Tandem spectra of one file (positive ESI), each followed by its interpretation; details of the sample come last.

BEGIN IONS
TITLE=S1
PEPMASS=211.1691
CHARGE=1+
81.0700 5 C6H9+
85.0285 24 C4H5O2+
95.0856 7 C7H11+
97.0648 100 C6H9O+
97.1013 6 C7H13+
107.0854 4 C8H11+
109.1013 11 C8H13+
115.1117 15 C7H15O+
123.0805 10 C8H11O+
123.1168 4 C9H15+
137.0961 14 C9H13O+
141.0908 10 C8H13O2+
155.1065 47 C9H15O2+
193.1587 16 C13H21O+
211.1693 65 C13H23O2+ precursor
END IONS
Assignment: C13H23O2+; most likely C13H22O2 as [M+H]+. No structure assigned. RT = 9.9 min.
Ranked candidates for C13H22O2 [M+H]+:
2-heptyl-6-methyl-2,3-dihydropyran-4-one, CCCCCCCC1CC(=O)C=C(C)O1, p=0.22
Cepanone, CCCCCCCCC1OC(C)=CC1=O, p=0.16
other, p=0.62

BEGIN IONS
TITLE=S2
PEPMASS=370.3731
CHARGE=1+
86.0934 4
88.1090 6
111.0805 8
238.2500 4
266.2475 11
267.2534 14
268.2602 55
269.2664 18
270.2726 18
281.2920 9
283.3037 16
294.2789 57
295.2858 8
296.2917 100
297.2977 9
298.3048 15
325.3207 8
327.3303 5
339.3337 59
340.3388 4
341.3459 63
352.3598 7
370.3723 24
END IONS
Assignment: No annotation. RT = 10.0 min

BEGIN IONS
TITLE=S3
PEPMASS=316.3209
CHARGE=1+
85.1012 3 C6H13+
88.0757 21
106.0862 25
116.0704 1
255.2318 4
298.3097 1 C19H40NO+
316.3211 100 C19H42NO2+ precursor
END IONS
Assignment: Composition C19H42NO2+; not identified further. RT = 9.9 min

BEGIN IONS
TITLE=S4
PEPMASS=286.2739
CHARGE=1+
95.0856 1 C7H11+
103.0359 1
105.0203 1
109.1007 1 C8H13+
118.0862 15 C5H12NO2+
120.0151 1
128.1431 1 C8H18N+
195.1380 3
198.2218 8 C13H28N+
200.0579 1
251.2011 1
269.1754 2
286.2750 100 C17H36NO2+ precursor
END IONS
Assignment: Composition C17H36NO2+; not identified further. RT = 9.9 min

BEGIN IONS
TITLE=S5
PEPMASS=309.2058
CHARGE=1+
83.0856 17 C6H11+
85.0285 10 C4H5O2+
87.0440 9 C4H7O2+
95.0857 6 C7H11+
115.0389 97 C5H7O3+
119.0856 11 C9H11+
121.1013 7 C9H13+
123.0240 65
123.0436 11 C7H7O2+
123.0802 12 C8H11O+
133.1012 33 C10H13+
137.0597 42 C8H9O2+
137.0962 7 C9H13O+
147.1169 14 C11H15+
151.1116 15 C10H15O+
153.0546 16 C8H9O3+
161.0957 9 C11H13O+
165.0545 45 C9H9O3+
165.1273 8 C11H17O+
175.1117 24 C12H15O+
177.1268 9 C12H17O+
179.1066 40 C11H15O2+
193.1223 100 C12H17O2+
197.0808 21 C10H13O4+
207.1375 8 C13H19O2+
211.1333 7 C12H19O3+
213.0546 8
221.1173 53 C13H17O3+
221.1905 8 C15H25O+
225.1481 12 C13H21O3+
239.1279 15 C13H19O4+
249.1851 27 C16H25O2+
253.1432 36 C14H21O4+
277.1800 13 C17H25O3+
281.2112 70 C17H29O3+
309.2050 16 C18H29O4+ precursor
END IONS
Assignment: Composition C18H29O4+; not identified further. RT = 9.9 min

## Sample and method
Source given for the study: environmental samples
Mass spectrometer: Q Exactive
Sample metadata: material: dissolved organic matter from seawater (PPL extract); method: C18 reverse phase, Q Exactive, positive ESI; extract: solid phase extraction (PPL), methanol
Title: Lab ETNP 2017 and 2018
